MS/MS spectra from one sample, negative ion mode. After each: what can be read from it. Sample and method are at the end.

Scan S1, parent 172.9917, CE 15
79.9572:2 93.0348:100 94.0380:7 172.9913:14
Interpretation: Phenylsulfate, O=S(=O)(O)Oc1ccccc1; C6H6O4S, [M-H]-. No standard was run. tR 2.3 min.
Possible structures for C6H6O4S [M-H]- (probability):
  94% Phenylsulfate, O=S(=O)(O)Oc1ccccc1
  6% none of these
Peak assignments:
  m/z 93.0348 C6H5O-
  m/z 172.9913 C6H5O4S- precursor

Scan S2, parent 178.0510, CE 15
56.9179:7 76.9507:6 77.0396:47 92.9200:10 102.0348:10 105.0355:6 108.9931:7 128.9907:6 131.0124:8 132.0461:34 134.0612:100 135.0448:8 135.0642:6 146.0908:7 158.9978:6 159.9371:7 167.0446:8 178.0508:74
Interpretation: Composition C9H8NO3-; not identified further. tR 2.5 min.
Peak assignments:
  m/z 77.0396 C6H5-
  m/z 102.0348 C7H4N-
  m/z 105.0355 C7H5O-
  m/z 132.0461 C8H6NO-
  m/z 134.0612 C8H8NO-
  m/z 135.0448 C8H7O2-
  m/z 178.0508 C9H8NO3- precursor

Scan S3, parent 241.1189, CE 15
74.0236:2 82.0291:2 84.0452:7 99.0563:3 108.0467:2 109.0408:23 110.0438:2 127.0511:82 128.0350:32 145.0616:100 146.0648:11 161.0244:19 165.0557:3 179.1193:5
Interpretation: C11H17N2O4-; most likely C11H18N2O4 as [M-H]-. No structure assigned. tR 2.5 min.
Possible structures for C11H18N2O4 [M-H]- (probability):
  12% CCC=CCC(=O)NC(CCC(N)=O)C(=O)O (in silico)
  88% none of these
Peak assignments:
  m/z 84.0452 C4H6NO-
  m/z 109.0408 C5H5N2O-
  m/z 127.0511 C5H7N2O2-
  m/z 128.0350 C5H6NO3-
  m/z 145.0616 C5H9N2O3-
  m/z 179.1193 C10H15N2O-

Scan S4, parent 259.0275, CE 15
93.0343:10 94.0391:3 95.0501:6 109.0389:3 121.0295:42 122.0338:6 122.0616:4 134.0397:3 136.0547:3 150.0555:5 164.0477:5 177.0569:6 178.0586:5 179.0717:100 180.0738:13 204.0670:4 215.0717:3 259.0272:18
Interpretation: C10H11O6S-; most likely C10H12O6S as [M-H]-. No structure assigned. Likely class: Organic sulfuric acids and derivatives. tR 2.6 min.
Possible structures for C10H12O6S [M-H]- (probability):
  6% CC(=O)CCc1ccc(OS(=O)(=O)O)c(O)c1 (in silico)
  5% CC(=O)CCc1ccc(O)c(OS(=O)(=O)O)c1 (in silico)
  89% none of these
Peak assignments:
  m/z 93.0343 C6H5O-
  m/z 95.0501 C6H7O-
  m/z 121.0295 C7H5O2-
  m/z 177.0569 C10H9O3-
  m/z 179.0717 C10H11O3-
  m/z 259.0272 C10H11O6S- precursor

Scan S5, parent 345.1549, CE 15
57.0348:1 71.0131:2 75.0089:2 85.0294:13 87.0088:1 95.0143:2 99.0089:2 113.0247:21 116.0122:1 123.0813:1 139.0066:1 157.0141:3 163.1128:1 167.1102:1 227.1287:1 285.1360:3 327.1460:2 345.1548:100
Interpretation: Composition C16H25O8-; not identified further. tR 2.8 min.
Peak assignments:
  m/z 57.0348 C3H5O-
  m/z 71.0131 C3H3O2-
  m/z 75.0089 C2H3O3-
  m/z 85.0294 C4H5O2-
  m/z 87.0088 C3H3O3-
  m/z 95.0143 C5H3O2-
  m/z 99.0089 C4H3O3-
  m/z 113.0247 C5H5O3-
  m/z 123.0813 C8H11O-
  m/z 157.0141 C6H5O5-
  m/z 163.1128 C11H15O-
  m/z 227.1287 C12H19O4-
  m/z 285.1360 C14H21O6-
  m/z 327.1460 C16H23O7-
  m/z 345.1548 C16H25O8- precursor

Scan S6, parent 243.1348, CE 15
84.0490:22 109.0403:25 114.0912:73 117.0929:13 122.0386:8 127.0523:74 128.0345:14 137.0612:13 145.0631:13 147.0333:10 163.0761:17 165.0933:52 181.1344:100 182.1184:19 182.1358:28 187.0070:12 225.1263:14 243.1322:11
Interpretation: C11H19N2O4-; most likely C11H20N2O4 as [M-H]-. No structure assigned. tR 2.8 min.
Possible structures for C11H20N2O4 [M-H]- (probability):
  19% hexanoylglutamine, CCCCCC(=O)NC(CCC(N)=O)C(=O)O
  9% isocaproylglutamine, CC(C)CCC(=O)NC(CCC(N)=O)C(=O)O
  72% none of these
Peak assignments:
  m/z 109.0403 C5H5N2O-
  m/z 114.0912 C6H12NO-
  m/z 117.0929 C6H13O2-
  m/z 127.0523 C5H7N2O2-
  m/z 128.0345 C5H6NO3-
  m/z 137.0612 C8H9O2-
  m/z 145.0631 C5H9N2O3-
  m/z 163.0761 C10H11O2-
  m/z 165.0933 C10H13O2-
  m/z 181.1344 C10H17N2O-
  m/z 182.1184 C10H16NO2-
  m/z 225.1263 C11H17N2O3-

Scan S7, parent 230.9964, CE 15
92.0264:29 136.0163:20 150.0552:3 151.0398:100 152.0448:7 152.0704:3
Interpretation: C8H7O6S-; most likely C8H8O6S as [M-H]-. No structure assigned. tR 2.8 min.
Possible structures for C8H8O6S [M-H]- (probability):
  49% methyl-4-hydroxybenzoate O-sulfate, COC(=O)c1ccc(OS(=O)(=O)O)cc1
  4% Vanillin-4-sulfate, COc1cc(C=O)ccc1OS(=O)(=O)O
  3% COC(=O)c1cccc(OS(=O)(=O)O)c1 (in silico)
  44% none of these
Peak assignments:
  m/z 151.0398 C8H7O3-

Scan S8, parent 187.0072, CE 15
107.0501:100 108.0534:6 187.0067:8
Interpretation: Composition C7H7O4S-; not identified further. tR 2.9 min.
Peak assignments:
  m/z 107.0501 C7H7O-
  m/z 187.0067 C7H7O4S- precursor

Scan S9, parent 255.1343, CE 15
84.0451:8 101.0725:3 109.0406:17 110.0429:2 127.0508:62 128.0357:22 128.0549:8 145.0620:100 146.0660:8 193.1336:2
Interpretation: C12H19N2O4-; most likely C12H20N2O4 as [M-H]-. No structure assigned. tR 3.1 min.
Possible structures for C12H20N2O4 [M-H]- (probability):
  14% 5-amino-2-(hept-3-enoylamino)-5-oxopentanoic acid, CCCC=CCC(=O)NC(CCC(N)=O)C(=O)O (in silico)
  11% N(2)-[(2E)-3-methylhex-2-enoyl]-glutamine, CCCC(C)=CC(=O)NC(CCC(N)=O)C(=O)O
  75% none of these
Peak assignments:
  m/z 84.0451 C4H6NO-
  m/z 109.0406 C5H5N2O-
  m/z 127.0508 C5H7N2O2-
  m/z 128.0357 C5H6NO3-
  m/z 145.0620 C5H9N2O3-

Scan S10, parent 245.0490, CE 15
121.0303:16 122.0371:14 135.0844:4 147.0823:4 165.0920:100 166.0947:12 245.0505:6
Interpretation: Composition C10H13O5S-; not identified further. tR 3.5 min.
Peak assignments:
  m/z 121.0303 C7H5O2-
  m/z 165.0920 C10H13O2-
  m/z 245.0505 C10H13O5S- precursor

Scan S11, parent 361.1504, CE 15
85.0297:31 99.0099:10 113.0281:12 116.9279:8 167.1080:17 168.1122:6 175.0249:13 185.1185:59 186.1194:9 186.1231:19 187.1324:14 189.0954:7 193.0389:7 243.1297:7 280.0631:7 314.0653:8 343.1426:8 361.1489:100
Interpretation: Composition C16H25O9-; not identified further. tR 3.5 min.
Peak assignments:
  m/z 85.0297 C4H5O2-
  m/z 99.0099 C4H3O3-
  m/z 167.1080 C10H15O2-
  m/z 175.0249 C6H7O6-
  m/z 185.1185 C10H17O3-
  m/z 343.1426 C16H23O8-
  m/z 361.1489 C16H25O9- precursor

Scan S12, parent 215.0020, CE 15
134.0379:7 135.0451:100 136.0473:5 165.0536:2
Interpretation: C8H7O5S-; most likely C8H8O5S as [M-H]-. No structure assigned. tR 3.6 min.
Possible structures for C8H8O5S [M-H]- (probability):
  21% (5-ethenyl-2-hydroxyphenyl)oxidanesulfonic acid, C=Cc1ccc(O)c(OS(=O)(=O)O)c1
  5% (4-ethenyl-2-hydroxyphenyl) hydrogen sulfate, C=Cc1ccc(OS(=O)(=O)O)c(O)c1 (in silico)
  74% none of these
Peak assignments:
  m/z 135.0451 C8H7O2-

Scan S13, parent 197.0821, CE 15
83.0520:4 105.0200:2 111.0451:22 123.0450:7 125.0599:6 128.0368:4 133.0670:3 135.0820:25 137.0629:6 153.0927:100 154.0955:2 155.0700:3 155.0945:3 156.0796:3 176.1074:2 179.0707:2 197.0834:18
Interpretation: C10H13O4-; most likely C10H14O4 as [M-H]-. No structure assigned. tR 3.6 min.
Possible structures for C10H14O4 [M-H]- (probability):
  12% O=C(O)CCCC1C(=O)CCCC1=O (in silico)
  6% 4-(2,5-dimethyl-4-oxofuran-3-yl)butanoic acid, CC1=C(CCCC(=O)O)C(=O)C(C)O1
  82% none of these
Peak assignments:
  m/z 111.0451 C6H7O2-
  m/z 123.0450 C7H7O2-
  m/z 125.0599 C7H9O2-
  m/z 135.0820 C9H11O-
  m/z 153.0927 C9H13O2-
  m/z 197.0834 C10H13O4- precursor

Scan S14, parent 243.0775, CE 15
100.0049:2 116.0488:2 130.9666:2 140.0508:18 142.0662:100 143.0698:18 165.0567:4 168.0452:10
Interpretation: C13H11N2O3-; most likely C13H12N2O3 as [M-H]-. No structure assigned. tR 3.8 min.
Possible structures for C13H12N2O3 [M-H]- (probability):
  30% Indolyl-3-acryloylglycine, O=C(O)CNC(=O)C=Cc1c[nH]c2ccccc12
  28% 2-[3-(1H-indol-2-yl)prop-2-enoylamino]acetic acid, O=C(O)CNC(=O)C=Cc1cc2ccccc2[nH]1
  42% none of these
Peak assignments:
  m/z 140.0508 C10H6N-
  m/z 142.0662 C10H8N-
  m/z 165.0567 C9H9O3-
  m/z 168.0452 C11H6NO-

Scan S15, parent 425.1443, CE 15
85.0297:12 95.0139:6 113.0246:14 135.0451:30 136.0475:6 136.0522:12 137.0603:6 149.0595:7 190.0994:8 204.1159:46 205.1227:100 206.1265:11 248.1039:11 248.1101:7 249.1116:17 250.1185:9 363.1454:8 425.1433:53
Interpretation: C20H25O10-; most likely C20H26O10 as [M-H]-. No structure assigned. Likely class: Organooxygen compounds. tR 4.0 min.
Possible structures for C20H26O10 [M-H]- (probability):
  43% delta-CEHC glucuronide, Cc1cc(OC2OC(C(=O)O)C(O)C(O)C2O)cc2c1OC(C)(CCC(=O)O)CC2
  4% CC(=CCC(=O)O)CCc1cc(O)c(C)cc1OC1OC(C(=O)O)C(O)C(O)C1O (in silico)
  53% none of these
Peak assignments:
  m/z 85.0297 C4H5O2-
  m/z 95.0139 C5H3O2-
  m/z 113.0246 C5H5O3-
  m/z 135.0451 C8H7O2-
  m/z 137.0603 C8H9O2-
  m/z 149.0595 C9H9O2-
  m/z 205.1227 C13H17O2-
  m/z 249.1116 C14H17O4-
  m/z 363.1454 C19H23O7-
  m/z 425.1433 C20H25O10- precursor

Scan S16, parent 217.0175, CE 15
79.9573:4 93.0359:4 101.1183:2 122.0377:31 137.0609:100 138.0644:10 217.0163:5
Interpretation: C8H9O5S-; most likely C8H10O5S as [M-H]-. No structure assigned. tR 4.1 min.
Possible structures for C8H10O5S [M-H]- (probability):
  18% (5-ethyl-2-hydroxyphenyl)oxidanesulfonic acid, CCc1ccc(O)c(OS(=O)(=O)O)c1
  6% 2-methoxy-4-methylphenol sulfate, COc1cc(C)ccc1OS(=O)(=O)O
  4% (4-ethyl-2-hydroxyphenyl) hydrogen sulfate, CCc1ccc(OS(=O)(=O)O)c(O)c1 (in silico)
  72% none of these
Peak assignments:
  m/z 137.0609 C8H9O2-
  m/z 217.0163 C8H9O5S- precursor

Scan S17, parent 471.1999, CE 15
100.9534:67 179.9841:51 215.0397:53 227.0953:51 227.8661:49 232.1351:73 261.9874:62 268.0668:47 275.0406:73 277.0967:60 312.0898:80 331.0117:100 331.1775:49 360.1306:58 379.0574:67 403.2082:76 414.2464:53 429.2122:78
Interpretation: Unassigned. tR 4.2 min.

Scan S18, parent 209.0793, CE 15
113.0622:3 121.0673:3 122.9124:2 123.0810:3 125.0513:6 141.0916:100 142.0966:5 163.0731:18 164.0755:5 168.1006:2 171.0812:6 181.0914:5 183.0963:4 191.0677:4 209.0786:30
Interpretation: Composition C9H14NaO4-; not identified further. This ion alone may not settle the call. tR 4.3 min.
Peak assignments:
  m/z 141.0916 C8H13O2-
  m/z 163.0731 C8H12NaO2-
  m/z 209.0786 C9H14NaO4- precursor

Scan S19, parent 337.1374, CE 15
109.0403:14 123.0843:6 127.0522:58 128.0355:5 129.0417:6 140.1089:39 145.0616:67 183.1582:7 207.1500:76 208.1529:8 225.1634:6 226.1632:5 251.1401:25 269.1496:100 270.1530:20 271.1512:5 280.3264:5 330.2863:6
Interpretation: C14H22N2NaO6-; most likely C13H22N2O4 as [M-H+HCOONa]-. No structure assigned. Likely class: Carboxylic acids and derivatives. This ion alone may not settle the call. tR 4.5 min.
Peak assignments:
  m/z 109.0403 C5H5N2O-
  m/z 128.0355 C5H6NO3-
  m/z 140.1089 C8H14NO-
  m/z 145.0616 C5H9N2O3-
  m/z 207.1500 C12H19N2O-

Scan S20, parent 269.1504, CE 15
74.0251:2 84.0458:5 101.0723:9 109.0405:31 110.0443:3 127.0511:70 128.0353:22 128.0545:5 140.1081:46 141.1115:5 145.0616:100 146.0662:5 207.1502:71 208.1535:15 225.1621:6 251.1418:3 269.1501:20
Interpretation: Composition C13H21N2O4-; not identified further. Likely class: Carboxylic acids and derivatives. Co-elutes with S19, which gives this ion as a fragment: possibly formed in the source. tR 4.6 min.
Peak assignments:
  m/z 84.0458 C4H6NO-
  m/z 101.0723 C4H9N2O-
  m/z 109.0405 C5H5N2O-
  m/z 127.0511 C5H7N2O2-
  m/z 128.0353 C5H6NO3-
  m/z 140.1081 C8H14NO-
  m/z 145.0616 C5H9N2O3-
  m/z 207.1502 C12H19N2O-
  m/z 225.1621 C12H21N2O2-
  m/z 269.1501 C13H21N2O4- precursor

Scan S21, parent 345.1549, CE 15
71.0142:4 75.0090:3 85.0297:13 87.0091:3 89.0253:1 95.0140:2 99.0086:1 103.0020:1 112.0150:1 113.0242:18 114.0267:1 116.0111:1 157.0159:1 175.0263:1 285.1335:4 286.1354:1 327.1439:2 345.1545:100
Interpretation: Composition C16H25O8-; not identified further. tR 4.6 min.
Peak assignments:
  m/z 71.0142 C3H3O2-
  m/z 75.0090 C2H3O3-
  m/z 85.0297 C4H5O2-
  m/z 87.0091 C3H3O3-
  m/z 89.0253 C3H5O3-
  m/z 95.0140 C5H3O2-
  m/z 99.0086 C4H3O3-
  m/z 113.0242 C5H5O3-
  m/z 175.0263 C6H7O6-
  m/z 285.1335 C14H21O6-
  m/z 327.1439 C16H23O7-
  m/z 345.1545 C16H25O8- precursor

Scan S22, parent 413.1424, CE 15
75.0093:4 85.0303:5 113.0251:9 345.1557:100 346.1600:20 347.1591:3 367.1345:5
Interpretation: Composition C17H26NaO10-; not identified further. This ion alone may not settle the call. tR 4.9 min.
Peak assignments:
  m/z 85.0303 C4H5O2-
  m/z 113.0251 C5H5O3-
  m/z 367.1345 C16H24NaO8-

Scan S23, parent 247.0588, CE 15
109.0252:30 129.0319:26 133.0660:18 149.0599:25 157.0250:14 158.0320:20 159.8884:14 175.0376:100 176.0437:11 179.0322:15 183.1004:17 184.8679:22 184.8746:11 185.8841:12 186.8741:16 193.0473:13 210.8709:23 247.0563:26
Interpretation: Composition C11H12NaO5-; not identified further. This ion alone may not settle the call. tR 5.0 min.
Peak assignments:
  m/z 129.0319 C7H6NaO-
  m/z 133.0660 C9H9O-
  m/z 175.0376 C8H8NaO3-
  m/z 179.0322 C7H8NaO4-
  m/z 193.0473 C8H10NaO4-
  m/z 247.0563 C11H12NaO5- precursor

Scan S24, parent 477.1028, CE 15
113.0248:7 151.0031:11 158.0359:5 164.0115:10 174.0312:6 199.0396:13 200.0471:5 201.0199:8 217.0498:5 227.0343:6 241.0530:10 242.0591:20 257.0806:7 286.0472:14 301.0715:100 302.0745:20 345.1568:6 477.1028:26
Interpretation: C22H21O12-; most likely C22H22O12 as [M-H]-. No structure assigned. Likely class: Flavonoids. tR 5.2 min.
Possible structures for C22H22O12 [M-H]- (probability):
  10% Hesperetin 7-O-glucuronide, COc1ccc(C2CC(=O)c3c(O)cc(OC4OC(C(=O)O)C(O)C(O)C4O)cc3O2)cc1O
  90% none of these
Peak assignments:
  m/z 113.0248 C5H5O3-
  m/z 199.0396 C12H7O3-
  m/z 217.0498 C12H9O4-
  m/z 227.0343 C13H7O4-
  m/z 241.0530 C14H9O4-
  m/z 257.0806 C15H13O4-
  m/z 301.0715 C16H13O6-
  m/z 477.1028 C22H21O12- precursor

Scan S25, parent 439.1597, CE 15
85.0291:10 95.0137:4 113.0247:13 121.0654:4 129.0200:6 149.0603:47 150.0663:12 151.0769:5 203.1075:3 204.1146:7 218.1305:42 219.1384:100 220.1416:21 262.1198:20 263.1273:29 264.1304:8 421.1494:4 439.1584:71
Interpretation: C21H27O10-; most likely C21H28O10 as [M-H]-. No structure assigned. tR 5.6 min.
Possible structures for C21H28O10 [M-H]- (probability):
  44% gamma-CEHC glucuronide, Cc1c(OC2OC(C(=O)O)C(O)C(O)C2O)cc2c(c1C)OC(C)(CCC(=O)O)CC2
  56% none of these
Peak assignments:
  m/z 85.0291 C4H5O2-
  m/z 95.0137 C5H3O2-
  m/z 113.0247 C5H5O3-
  m/z 121.0654 C8H9O-
  m/z 129.0200 C5H5O4-
  m/z 149.0603 C9H9O2-
  m/z 151.0769 C9H11O2-
  m/z 219.1384 C14H19O2-
  m/z 263.1273 C15H19O4-
  m/z 439.1584 C21H27O10- precursor

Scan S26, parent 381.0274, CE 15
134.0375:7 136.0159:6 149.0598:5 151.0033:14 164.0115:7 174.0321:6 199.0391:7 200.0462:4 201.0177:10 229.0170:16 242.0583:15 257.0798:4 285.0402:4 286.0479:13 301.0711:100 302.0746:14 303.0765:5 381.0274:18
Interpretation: C16H13O9S-; most likely C16H14O9S as [M-H]-. No structure assigned. tR 5.9 min.
Possible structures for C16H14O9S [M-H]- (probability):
  11% hesperetin 3'-O-sulfate, COc1ccc(C2CC(=O)c3c(O)cc(O)cc3O2)cc1OS(=O)(=O)O
  3% COc1cc(C2CC(=O)c3c(O)cc(O)cc3O2)ccc1OS(=O)(=O)O (in silico)
  86% none of these
Peak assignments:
  m/z 149.0598 C9H9O2-
  m/z 199.0391 C12H7O3-
  m/z 229.0170 C9H9O5S-
  m/z 285.0402 C15H9O6-
  m/z 301.0711 C16H13O6-
  m/z 381.0274 C16H13O9S- precursor

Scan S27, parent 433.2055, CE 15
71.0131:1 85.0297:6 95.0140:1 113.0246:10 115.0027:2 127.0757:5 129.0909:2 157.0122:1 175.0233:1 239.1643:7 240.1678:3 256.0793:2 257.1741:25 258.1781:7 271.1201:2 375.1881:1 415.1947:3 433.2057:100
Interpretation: C20H33O10-; most likely C20H34O10 as [M-H]-. No structure assigned. tR 6.4 min.
Peak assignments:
  m/z 71.0131 C3H3O2-
  m/z 85.0297 C4H5O2-
  m/z 95.0140 C5H3O2-
  m/z 113.0246 C5H5O3-
  m/z 115.0027 C4H3O4-
  m/z 127.0757 C7H11O2-
  m/z 129.0909 C7H13O2-
  m/z 239.1643 C14H23O3-
  m/z 257.1741 C14H25O4-
  m/z 271.1201 C13H19O6-
  m/z 415.1947 C20H31O9-
  m/z 433.2057 C20H33O10- precursor

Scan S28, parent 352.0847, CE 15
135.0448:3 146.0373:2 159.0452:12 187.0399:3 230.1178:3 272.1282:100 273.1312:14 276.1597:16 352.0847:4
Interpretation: C16H18NO6S-; most likely C16H19NO6S as [M-H]-. No structure assigned. tR 6.4 min.
Peak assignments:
  m/z 159.0452 C10H7O2-
  m/z 272.1282 C16H18NO3-
  m/z 352.0847 C16H18NO6S- precursor

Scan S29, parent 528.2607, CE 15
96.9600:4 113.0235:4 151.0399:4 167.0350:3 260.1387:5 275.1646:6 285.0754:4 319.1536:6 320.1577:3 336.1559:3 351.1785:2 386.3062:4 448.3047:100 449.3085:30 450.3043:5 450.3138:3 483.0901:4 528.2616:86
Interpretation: C26H42NO8S-; most likely C26H43NO8S as [M-H]-. No structure assigned. tR 6.6 min.
Possible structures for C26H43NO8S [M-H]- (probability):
  16% CC(CCC(=O)NCC(=O)O)C1CCC2C3C(O)CC4CC(OS(=O)(=O)O)CCC4(C)C3CCC12C
  84% none of these
Peak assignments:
  m/z 96.9600 HO4S-
  m/z 113.0235 C5H5O3-
  m/z 151.0399 C8H7O3-
  m/z 275.1646 C17H23O3-
  m/z 319.1536 C18H23O5-
  m/z 448.3047 C26H42NO5-
  m/z 528.2616 C26H42NO8S- precursor

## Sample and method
Instrument: Waters SYNAPT G2-S
